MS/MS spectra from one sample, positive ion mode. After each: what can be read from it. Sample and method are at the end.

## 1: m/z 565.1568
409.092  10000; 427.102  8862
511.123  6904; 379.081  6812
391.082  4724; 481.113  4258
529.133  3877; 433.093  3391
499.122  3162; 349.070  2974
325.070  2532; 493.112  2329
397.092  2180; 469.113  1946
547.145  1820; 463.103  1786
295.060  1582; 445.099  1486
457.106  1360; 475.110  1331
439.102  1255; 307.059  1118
C26H28O14, seen as [M+H]+. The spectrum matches Isoschaftoside, O=c1cc(-c2ccc(O)cc2)oc2c(C3OC(CO)C(O)C(O)C3O)c(O)c(C3OCC(O)C(O)C3O)c(O)c12 (MSI level 2). Alternative with the same formula: Schaftoside (O=c1cc(-c2ccc(O)cc2)oc2c(C3OCC(O)C(O)C3O)c(O)c(C3OC(CO)C(O)C(O)C3O)c(O)c12). Compound class: Phenylpropanoids and polyketides > Flavonoids. It comes off at 5.5 min.
Fragment ions: 529.133 C26H25O12+ (2 H2O lost); 511.123 C26H23O11+ (3 H2O lost); 499.122 C25H23O11+ (CH6O3 lost); 493.112 C26H21O10+ (H8O4 lost); 481.113 C25H21O10+ (CH8O4 lost); 469.113 C24H21O10+ (C2H8O4 lost); 463.103 C25H19O9+; 445.099 C18H21O13+; 439.102 C23H19O9+; 433.093 C24H17O8+; 427.102 C22H19O9+; 397.092 C21H17O8+; 325.070 C18H13O6+; 295.060 C17H11O5+

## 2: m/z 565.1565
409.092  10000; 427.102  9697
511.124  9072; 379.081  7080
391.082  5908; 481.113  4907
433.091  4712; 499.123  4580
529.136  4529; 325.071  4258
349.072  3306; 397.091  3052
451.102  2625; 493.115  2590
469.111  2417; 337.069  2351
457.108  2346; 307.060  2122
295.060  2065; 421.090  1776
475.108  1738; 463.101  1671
[M+H]+ of Isoschaftoside (C26H28O14); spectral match. O=c1cc(-c2ccc(O)cc2)oc2c(C3OC(CO)C(O)C(O)C3O)c(O)c(C3OCC(O)C(O)C3O)c(O)c12 Could also be Schaftoside (O=c1cc(-c2ccc(O)cc2)oc2c(C3OCC(O)C(O)C3O)c(O)c(C3OC(CO)C(O)C(O)C3O)c(O)c12). (Phenylpropanoids and polyketides / Flavonoids). It comes off at 5.6 min.
Fragment ions: 529.136 C26H25O12+ (2 H2O lost); 511.124 C26H23O11+ (3 H2O lost); 499.123 C25H23O11+ (CH6O3 lost); 493.115 C26H21O10+ (H8O4 lost); 481.113 C25H21O10+ (CH8O4 lost); 475.108 C19H23O14+ (C7H6 lost); 451.102 C24H19O9+; 433.091 C24H17O8+; 427.102 C22H19O9+; 397.091 C21H17O8+; 325.071 C18H13O6+; 307.060 C18H11O5+; 295.060 C17H11O5+

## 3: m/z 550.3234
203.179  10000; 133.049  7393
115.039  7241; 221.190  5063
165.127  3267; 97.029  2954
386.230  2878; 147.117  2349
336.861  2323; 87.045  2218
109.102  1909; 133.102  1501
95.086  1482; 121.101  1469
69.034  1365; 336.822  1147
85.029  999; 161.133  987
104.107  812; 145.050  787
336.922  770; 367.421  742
C26H48NO11+; most likely C26H44O11 as [M+NH4]+. No structure assigned. It comes off at 5.6 min.
Fragment ions: 386.230 C20H34O7+•; 221.190 C15H25O+; 203.179 C15H23+; 165.127 C11H17O+; 161.133 C12H17+; 147.117 C11H15+; 145.050 C6H9O4+; 133.102 C10H13+; 133.049 C5H9O4+; 121.101 C9H13+; 115.039 C5H7O3+; 109.102 C8H13+; 97.029 C5H5O2+; 95.086 C7H11+; 87.045 C4H7O2+; 85.029 C4H5O2+; 69.034 C4H5O+

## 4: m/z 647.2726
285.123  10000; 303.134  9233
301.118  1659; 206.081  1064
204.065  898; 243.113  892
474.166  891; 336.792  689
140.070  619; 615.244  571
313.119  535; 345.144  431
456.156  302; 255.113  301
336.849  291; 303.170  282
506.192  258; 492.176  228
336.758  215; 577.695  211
No confident match or formula. It comes off at 5.6 min.

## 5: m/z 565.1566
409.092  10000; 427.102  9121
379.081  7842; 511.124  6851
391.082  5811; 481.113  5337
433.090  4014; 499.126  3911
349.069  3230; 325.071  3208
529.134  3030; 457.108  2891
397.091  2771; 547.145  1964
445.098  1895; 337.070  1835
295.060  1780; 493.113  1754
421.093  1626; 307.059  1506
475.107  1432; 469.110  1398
[M+H]+, C26H28O14, O=c1cc(-c2ccc(O)cc2)oc2c(C3OC(CO)C(O)C(O)C3O)c(O)c(C3OCC(O)C(O)C3O)c(O)c12, Isoschaftoside [level 2] Could also be Schaftoside (O=c1cc(-c2ccc(O)cc2)oc2c(C3OCC(O)C(O)C3O)c(O)c(C3OC(CO)C(O)C(O)C3O)c(O)c12). Class: Flavonoids. It comes off at 5.6 min.
Fragment ions: 529.134 C26H25O12+ (2 H2O lost); 511.124 C26H23O11+ (3 H2O lost); 499.126 C25H23O11+ (CH6O3 lost); 493.113 C26H21O10+ (H8O4 lost); 481.113 C25H21O10+ (CH8O4 lost); 475.107 C19H23O14+ (C7H6 lost); 445.098 C18H21O13+; 427.102 C22H19O9+; 421.093 C23H17O8+; 397.091 C21H17O8+; 337.070 C19H13O6+; 325.071 C18H13O6+; 295.060 C17H11O5+

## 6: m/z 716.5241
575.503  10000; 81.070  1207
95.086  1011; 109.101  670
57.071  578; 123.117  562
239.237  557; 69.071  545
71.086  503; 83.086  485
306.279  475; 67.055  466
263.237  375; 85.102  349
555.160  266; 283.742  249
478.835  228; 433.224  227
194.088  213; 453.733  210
Lipid: PE 34:2 (C39H74NO8P, [M+H]+). It comes off at 5.6 min.
Fragment ions: 575.503 C37H67O4+; 306.279 C20H36NO+; 239.237 C16H31O+; 123.117 C9H15+; 109.101 C8H13+; 95.086 C7H11+; 83.086 C6H11+; 81.070 C6H9+; 71.086 C5H11+; 69.071 C5H9+; 67.055 C5H7+; 57.071 C4H9+

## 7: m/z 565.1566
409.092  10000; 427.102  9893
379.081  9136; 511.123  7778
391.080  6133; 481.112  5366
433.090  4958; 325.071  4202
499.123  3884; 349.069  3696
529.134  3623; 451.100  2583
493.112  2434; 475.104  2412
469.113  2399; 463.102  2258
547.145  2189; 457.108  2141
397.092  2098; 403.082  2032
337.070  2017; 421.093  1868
[M+H]+ of Isoschaftoside (C26H28O14); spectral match. O=c1cc(-c2ccc(O)cc2)oc2c(C3OC(CO)C(O)C(O)C3O)c(O)c(C3OCC(O)C(O)C3O)c(O)c12 Alternative with the same formula: Schaftoside (O=c1cc(-c2ccc(O)cc2)oc2c(C3OCC(O)C(O)C3O)c(O)c(C3OC(CO)C(O)C(O)C3O)c(O)c12). (Phenylpropanoids and polyketides / Flavonoids). It comes off at 5.6 min.
Fragment ions: 529.134 C26H25O12+ (2 H2O lost); 511.123 C26H23O11+ (3 H2O lost); 499.123 C25H23O11+ (CH6O3 lost); 493.112 C26H21O10+ (H8O4 lost); 481.112 C25H21O10+ (CH8O4 lost); 475.104 C26H19O9+ (H10O5 lost); 469.113 C24H21O10+ (C2H8O4 lost); 463.102 C25H19O9+; 427.102 C22H19O9+; 421.093 C23H17O8+; 403.082 C23H15O7+; 397.092 C21H17O8+; 337.070 C19H13O6+; 325.071 C18H13O6+

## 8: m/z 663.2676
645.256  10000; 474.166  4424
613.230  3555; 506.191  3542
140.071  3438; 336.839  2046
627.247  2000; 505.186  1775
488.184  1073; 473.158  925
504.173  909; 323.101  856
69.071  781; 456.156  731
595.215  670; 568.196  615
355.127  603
Best formula C37H40N2O8 as [M+Na]+; not identified further. It comes off at 5.6 min.
Fragment ions: 645.256 C37H38N2NaO7+ (H2O lost); 506.191 C27H31NaO8+•; 505.186 C29H29O8+; 488.184 C30H27NNaO4+; 474.166 C29H25NNaO4+; 456.156 C29H23NNaO3+; 355.127 C17H20N2NaO5+; 323.101 C16H16N2NaO4+; 140.071 C7H10NO2+; 69.071 C5H9+

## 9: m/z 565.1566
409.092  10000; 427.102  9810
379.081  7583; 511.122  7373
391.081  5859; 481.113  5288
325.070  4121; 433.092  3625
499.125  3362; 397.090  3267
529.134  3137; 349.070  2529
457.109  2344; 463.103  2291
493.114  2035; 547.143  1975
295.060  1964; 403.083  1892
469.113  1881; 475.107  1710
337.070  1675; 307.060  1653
[M+H]+ of Isoschaftoside (C26H28O14); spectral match. O=c1cc(-c2ccc(O)cc2)oc2c(C3OC(CO)C(O)C(O)C3O)c(O)c(C3OCC(O)C(O)C3O)c(O)c12 Alternative with the same formula: Schaftoside (O=c1cc(-c2ccc(O)cc2)oc2c(C3OCC(O)C(O)C3O)c(O)c(C3OC(CO)C(O)C(O)C3O)c(O)c12). (Phenylpropanoids and polyketides / Flavonoids). It comes off at 5.6 min.
Fragment ions: 529.134 C26H25O12+ (2 H2O lost); 511.122 C26H23O11+ (3 H2O lost); 499.125 C25H23O11+ (CH6O3 lost); 493.114 C26H21O10+ (H8O4 lost); 481.113 C25H21O10+ (CH8O4 lost); 475.107 C19H23O14+ (C7H6 lost); 469.113 C24H21O10+ (C2H8O4 lost); 463.103 C25H19O9+; 433.092 C24H17O8+; 427.102 C22H19O9+; 337.070 C19H13O6+; 325.070 C18H13O6+; 307.060 C18H11O5+; 295.060 C17H11O5+

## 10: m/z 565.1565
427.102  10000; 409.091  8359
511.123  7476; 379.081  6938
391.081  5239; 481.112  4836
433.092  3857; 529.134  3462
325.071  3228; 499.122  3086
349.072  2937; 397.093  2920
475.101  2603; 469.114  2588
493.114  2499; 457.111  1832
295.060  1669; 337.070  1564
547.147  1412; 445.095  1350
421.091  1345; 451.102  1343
C26H28O14, seen as [M+H]+. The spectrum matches Isoschaftoside, O=c1cc(-c2ccc(O)cc2)oc2c(C3OC(CO)C(O)C(O)C3O)c(O)c(C3OCC(O)C(O)C3O)c(O)c12 (MSI level 2). The isomer Schaftoside (O=c1cc(-c2ccc(O)cc2)oc2c(C3OCC(O)C(O)C3O)c(O)c(C3OC(CO)C(O)C(O)C3O)c(O)c12) fits about as well. Belongs to Phenylpropanoids and polyketides / Flavonoids. It comes off at 5.6 min.
Fragment ions: 529.134 C26H25O12+ (2 H2O lost); 511.123 C26H23O11+ (3 H2O lost); 493.114 C26H21O10+ (H8O4 lost); 481.112 C25H21O10+ (CH8O4 lost); 475.101 C26H19O9+ (H10O5 lost); 469.114 C24H21O10+ (C2H8O4 lost); 451.102 C24H19O9+; 433.092 C24H17O8+; 427.102 C22H19O9+; 421.091 C23H17O8+; 397.093 C21H17O8+; 337.070 C19H13O6+; 325.071 C18H13O6+; 295.060 C17H11O5+

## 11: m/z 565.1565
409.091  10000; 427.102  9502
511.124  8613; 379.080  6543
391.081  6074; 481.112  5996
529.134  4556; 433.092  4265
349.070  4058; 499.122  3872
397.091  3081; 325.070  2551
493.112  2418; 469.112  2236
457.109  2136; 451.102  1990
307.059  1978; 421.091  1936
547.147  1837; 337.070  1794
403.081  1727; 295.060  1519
C26H28O14, seen as [M+H]+. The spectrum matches Isoschaftoside, O=c1cc(-c2ccc(O)cc2)oc2c(C3OC(CO)C(O)C(O)C3O)c(O)c(C3OCC(O)C(O)C3O)c(O)c12 (MSI level 2). The isomer Schaftoside (O=c1cc(-c2ccc(O)cc2)oc2c(C3OCC(O)C(O)C3O)c(O)c(C3OC(CO)C(O)C(O)C3O)c(O)c12) fits about as well. Compound class: Phenylpropanoids and polyketides > Flavonoids. It comes off at 5.6 min.
Fragment ions: 529.134 C26H25O12+ (2 H2O lost); 511.124 C26H23O11+ (3 H2O lost); 493.112 C26H21O10+ (H8O4 lost); 481.112 C25H21O10+ (CH8O4 lost); 469.112 C24H21O10+ (C2H8O4 lost); 451.102 C24H19O9+; 433.092 C24H17O8+; 427.102 C22H19O9+; 421.091 C23H17O8+; 403.081 C23H15O7+; 397.091 C21H17O8+; 337.070 C19H13O6+; 325.070 C18H13O6+; 307.059 C18H11O5+; 295.060 C17H11O5+

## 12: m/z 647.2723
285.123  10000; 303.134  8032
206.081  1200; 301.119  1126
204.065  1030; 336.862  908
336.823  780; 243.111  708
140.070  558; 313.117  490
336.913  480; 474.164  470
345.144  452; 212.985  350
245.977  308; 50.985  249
No annotation. It comes off at 5.6 min.

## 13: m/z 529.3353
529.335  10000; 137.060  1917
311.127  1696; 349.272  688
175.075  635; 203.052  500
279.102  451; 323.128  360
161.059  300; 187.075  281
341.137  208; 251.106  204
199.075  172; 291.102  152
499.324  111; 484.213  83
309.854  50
Not annotated. It comes off at 5.6 min.

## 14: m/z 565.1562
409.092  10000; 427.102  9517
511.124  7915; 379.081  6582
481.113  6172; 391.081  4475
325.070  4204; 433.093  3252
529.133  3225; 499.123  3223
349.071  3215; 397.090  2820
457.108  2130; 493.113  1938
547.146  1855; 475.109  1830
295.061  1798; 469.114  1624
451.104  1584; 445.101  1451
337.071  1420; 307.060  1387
Level 2: Isoschaftoside | C26H28O14 | [M+H]+ | O=c1cc(-c2ccc(O)cc2)oc2c(C3OC(CO)C(O)C(O)C3O)c(O)c(C3OCC(O)C(O)C3O)c(O)c12 The spectrum does not separate it from Schaftoside (O=c1cc(-c2ccc(O)cc2)oc2c(C3OCC(O)C(O)C3O)c(O)c(C3OC(CO)C(O)C(O)C3O)c(O)c12). Class: Flavonoids. It comes off at 5.6 min.
Fragment ions: 529.133 C26H25O12+ (2 H2O lost); 511.124 C26H23O11+ (3 H2O lost); 499.123 C25H23O11+ (CH6O3 lost); 493.113 C26H21O10+ (H8O4 lost); 481.113 C25H21O10+ (CH8O4 lost); 475.109 C19H23O14+ (C7H6 lost); 469.114 C24H21O10+ (C2H8O4 lost); 451.104 C24H19O9+; 433.093 C24H17O8+; 427.102 C22H19O9+; 337.071 C19H13O6+; 325.070 C18H13O6+; 307.060 C18H11O5+; 295.061 C17H11O5+

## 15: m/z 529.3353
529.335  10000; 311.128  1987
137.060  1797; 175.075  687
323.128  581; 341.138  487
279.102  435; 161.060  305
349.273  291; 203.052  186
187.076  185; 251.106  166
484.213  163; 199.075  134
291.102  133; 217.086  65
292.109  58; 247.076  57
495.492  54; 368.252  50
Unassigned. It comes off at 5.7 min.

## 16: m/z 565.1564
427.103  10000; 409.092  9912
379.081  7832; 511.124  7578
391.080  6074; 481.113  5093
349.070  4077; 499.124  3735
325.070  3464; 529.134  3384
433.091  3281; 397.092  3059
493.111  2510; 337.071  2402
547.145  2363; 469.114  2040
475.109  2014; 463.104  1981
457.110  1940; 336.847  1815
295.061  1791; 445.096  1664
Neutral formula C26H28O14 ([M+H]+); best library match Isoschaftoside, SMILES O=c1cc(-c2ccc(O)cc2)oc2c(C3OC(CO)C(O)C(O)C3O)c(O)c(C3OCC(O)C(O)C3O)c(O)c12. Alternative with the same formula: Schaftoside (O=c1cc(-c2ccc(O)cc2)oc2c(C3OCC(O)C(O)C3O)c(O)c(C3OC(CO)C(O)C(O)C3O)c(O)c12). (Flavonoids). It comes off at 5.7 min.
Fragment ions: 529.134 C26H25O12+ (2 H2O lost); 511.124 C26H23O11+ (3 H2O lost); 499.124 C25H23O11+ (CH6O3 lost); 481.113 C25H21O10+ (CH8O4 lost); 475.109 C19H23O14+ (C7H6 lost); 469.114 C24H21O10+ (C2H8O4 lost); 463.104 C25H19O9+; 445.096 C18H21O13+; 433.091 C24H17O8+; 427.103 C22H19O9+; 397.092 C21H17O8+; 337.071 C19H13O6+; 325.070 C18H13O6+; 295.061 C17H11O5+

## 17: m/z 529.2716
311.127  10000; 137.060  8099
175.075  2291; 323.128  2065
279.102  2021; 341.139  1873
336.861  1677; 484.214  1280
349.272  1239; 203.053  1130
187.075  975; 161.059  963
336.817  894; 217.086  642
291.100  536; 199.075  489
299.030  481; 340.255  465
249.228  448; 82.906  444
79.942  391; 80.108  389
Not annotated. It comes off at 5.7 min.

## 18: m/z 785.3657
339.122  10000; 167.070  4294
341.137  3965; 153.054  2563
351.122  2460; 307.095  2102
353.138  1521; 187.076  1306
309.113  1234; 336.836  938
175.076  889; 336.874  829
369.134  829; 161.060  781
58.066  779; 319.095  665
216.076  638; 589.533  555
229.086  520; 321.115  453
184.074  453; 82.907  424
Not annotated. It comes off at 5.7 min.

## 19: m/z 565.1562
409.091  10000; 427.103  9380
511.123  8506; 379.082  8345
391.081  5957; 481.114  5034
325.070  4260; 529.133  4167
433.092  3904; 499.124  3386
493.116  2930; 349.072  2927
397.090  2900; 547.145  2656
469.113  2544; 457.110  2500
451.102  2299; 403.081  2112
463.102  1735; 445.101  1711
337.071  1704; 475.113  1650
Isoschaftoside, C26H28O14, [M+H]+, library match (level 2). SMILES O=c1cc(-c2ccc(O)cc2)oc2c(C3OC(CO)C(O)C(O)C3O)c(O)c(C3OCC(O)C(O)C3O)c(O)c12 Ambiguous: Schaftoside (O=c1cc(-c2ccc(O)cc2)oc2c(C3OCC(O)C(O)C3O)c(O)c(C3OC(CO)C(O)C(O)C3O)c(O)c12) fits too. Class: Flavonoids. It comes off at 5.7 min.
Fragment ions: 529.133 C26H25O12+ (2 H2O lost); 511.123 C26H23O11+ (3 H2O lost); 499.124 C25H23O11+ (CH6O3 lost); 481.114 C25H21O10+ (CH8O4 lost); 469.113 C24H21O10+ (C2H8O4 lost); 463.102 C25H19O9+; 451.102 C24H19O9+; 433.092 C24H17O8+; 427.103 C22H19O9+; 403.081 C23H15O7+; 337.071 C19H13O6+; 325.070 C18H13O6+

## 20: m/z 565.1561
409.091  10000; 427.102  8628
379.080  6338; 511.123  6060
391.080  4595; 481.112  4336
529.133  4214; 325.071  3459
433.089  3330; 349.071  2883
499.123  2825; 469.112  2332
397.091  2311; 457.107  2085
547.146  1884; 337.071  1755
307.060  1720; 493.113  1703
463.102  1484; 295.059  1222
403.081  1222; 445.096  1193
Level 2: Isoschaftoside | C26H28O14 | [M+H]+ | O=c1cc(-c2ccc(O)cc2)oc2c(C3OC(CO)C(O)C(O)C3O)c(O)c(C3OCC(O)C(O)C3O)c(O)c12 The isomer Schaftoside (O=c1cc(-c2ccc(O)cc2)oc2c(C3OCC(O)C(O)C3O)c(O)c(C3OC(CO)C(O)C(O)C3O)c(O)c12) fits about as well. Class: Phenylpropanoids and polyketides > Flavonoids. It comes off at 5.7 min.
Fragment ions: 529.133 C26H25O12+ (2 H2O lost); 511.123 C26H23O11+ (3 H2O lost); 499.123 C25H23O11+ (CH6O3 lost); 493.113 C26H21O10+ (H8O4 lost); 481.112 C25H21O10+ (CH8O4 lost); 469.112 C24H21O10+ (C2H8O4 lost); 463.102 C25H19O9+; 427.102 C22H19O9+; 403.081 C23H15O7+; 397.091 C21H17O8+; 337.071 C19H13O6+; 325.071 C18H13O6+; 307.060 C18H11O5+

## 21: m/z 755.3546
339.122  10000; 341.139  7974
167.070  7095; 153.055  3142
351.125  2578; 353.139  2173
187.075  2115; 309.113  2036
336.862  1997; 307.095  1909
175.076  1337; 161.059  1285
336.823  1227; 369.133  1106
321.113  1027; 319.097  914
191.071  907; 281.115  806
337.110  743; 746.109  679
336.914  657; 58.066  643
Unassigned. It comes off at 5.7 min.

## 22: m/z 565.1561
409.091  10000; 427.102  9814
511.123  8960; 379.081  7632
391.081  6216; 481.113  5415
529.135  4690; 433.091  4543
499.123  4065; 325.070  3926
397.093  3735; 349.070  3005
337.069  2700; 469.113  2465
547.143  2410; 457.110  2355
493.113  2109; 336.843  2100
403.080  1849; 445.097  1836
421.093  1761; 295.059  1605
[M+H]+, C26H28O14, O=c1cc(-c2ccc(O)cc2)oc2c(C3OC(CO)C(O)C(O)C3O)c(O)c(C3OCC(O)C(O)C3O)c(O)c12, Isoschaftoside [level 2] The isomer Schaftoside (O=c1cc(-c2ccc(O)cc2)oc2c(C3OCC(O)C(O)C3O)c(O)c(C3OC(CO)C(O)C(O)C3O)c(O)c12) fits about as well. Belongs to Phenylpropanoids and polyketides / Flavonoids. It comes off at 5.7 min.
Fragment ions: 529.135 C26H25O12+ (2 H2O lost); 511.123 C26H23O11+ (3 H2O lost); 499.123 C25H23O11+ (CH6O3 lost); 493.113 C26H21O10+ (H8O4 lost); 481.113 C25H21O10+ (CH8O4 lost); 469.113 C24H21O10+ (C2H8O4 lost); 445.097 C18H21O13+; 433.091 C24H17O8+; 427.102 C22H19O9+; 421.093 C23H17O8+; 397.093 C21H17O8+; 325.070 C18H13O6+; 295.059 C17H11O5+

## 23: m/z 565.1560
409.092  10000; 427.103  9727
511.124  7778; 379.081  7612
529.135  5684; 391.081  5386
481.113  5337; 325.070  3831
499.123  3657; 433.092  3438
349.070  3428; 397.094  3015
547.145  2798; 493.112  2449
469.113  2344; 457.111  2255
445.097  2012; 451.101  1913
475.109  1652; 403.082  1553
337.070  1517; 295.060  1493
Neutral formula C26H28O14 ([M+H]+); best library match Isoschaftoside, SMILES O=c1cc(-c2ccc(O)cc2)oc2c(C3OC(CO)C(O)C(O)C3O)c(O)c(C3OCC(O)C(O)C3O)c(O)c12. Ambiguous: Schaftoside (O=c1cc(-c2ccc(O)cc2)oc2c(C3OCC(O)C(O)C3O)c(O)c(C3OC(CO)C(O)C(O)C3O)c(O)c12) fits too. Belongs to Phenylpropanoids and polyketides > Flavonoids. It comes off at 5.7 min.
Fragment ions: 529.135 C26H25O12+ (2 H2O lost); 511.124 C26H23O11+ (3 H2O lost); 499.123 C25H23O11+ (CH6O3 lost); 493.112 C26H21O10+ (H8O4 lost); 481.113 C25H21O10+ (CH8O4 lost); 475.109 C19H23O14+ (C7H6 lost); 469.113 C24H21O10+ (C2H8O4 lost); 451.101 C24H19O9+; 445.097 C18H21O13+; 433.092 C24H17O8+; 427.103 C22H19O9+; 403.082 C23H15O7+; 337.070 C19H13O6+; 325.070 C18H13O6+; 295.060 C17H11O5+

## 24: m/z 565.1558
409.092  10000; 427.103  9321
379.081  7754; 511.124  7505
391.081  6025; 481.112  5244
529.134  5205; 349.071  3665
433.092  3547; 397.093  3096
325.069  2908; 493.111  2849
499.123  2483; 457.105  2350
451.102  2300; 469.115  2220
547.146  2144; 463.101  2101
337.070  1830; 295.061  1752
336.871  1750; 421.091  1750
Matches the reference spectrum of Isoschaftoside. Formula C26H28O14, ion [M+H]+, structure O=c1cc(-c2ccc(O)cc2)oc2c(C3OC(CO)C(O)C(O)C3O)c(O)c(C3OCC(O)C(O)C3O)c(O)c12. Class: Phenylpropanoids and polyketides / Flavonoids. It comes off at 5.8 min.
Fragment ions: 529.134 C26H25O12+ (2 H2O lost); 511.124 C26H23O11+ (3 H2O lost); 499.123 C25H23O11+ (CH6O3 lost); 481.112 C25H21O10+ (CH8O4 lost); 469.115 C24H21O10+ (C2H8O4 lost); 463.101 C25H19O9+; 451.102 C24H19O9+; 433.092 C24H17O8+; 427.103 C22H19O9+; 421.091 C23H17O8+; 397.093 C21H17O8+; 337.070 C19H13O6+; 295.061 C17H11O5+

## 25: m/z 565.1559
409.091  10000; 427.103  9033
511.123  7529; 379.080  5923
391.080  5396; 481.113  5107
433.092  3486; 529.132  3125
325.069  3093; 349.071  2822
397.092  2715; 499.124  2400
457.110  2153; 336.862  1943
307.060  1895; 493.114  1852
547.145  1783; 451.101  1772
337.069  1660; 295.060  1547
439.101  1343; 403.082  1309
[M+H]+ of Isoschaftoside (C26H28O14); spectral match. O=c1cc(-c2ccc(O)cc2)oc2c(C3OC(CO)C(O)C(O)C3O)c(O)c(C3OCC(O)C(O)C3O)c(O)c12 Alternative with the same formula: Schaftoside (O=c1cc(-c2ccc(O)cc2)oc2c(C3OCC(O)C(O)C3O)c(O)c(C3OC(CO)C(O)C(O)C3O)c(O)c12). Belongs to Phenylpropanoids and polyketides / Flavonoids. It comes off at 5.8 min.
Fragment ions: 511.123 C26H23O11+ (3 H2O lost); 499.124 C25H23O11+ (CH6O3 lost); 493.114 C26H21O10+ (H8O4 lost); 481.113 C25H21O10+ (CH8O4 lost); 433.092 C24H17O8+; 427.103 C22H19O9+; 403.082 C23H15O7+; 397.092 C21H17O8+; 307.060 C18H11O5+; 295.060 C17H11O5+

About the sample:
Organism or sample type: Lespedeza hirta
Instrument: Orbitrap Fusion
Setting: botanical garden, adult live plants
Project: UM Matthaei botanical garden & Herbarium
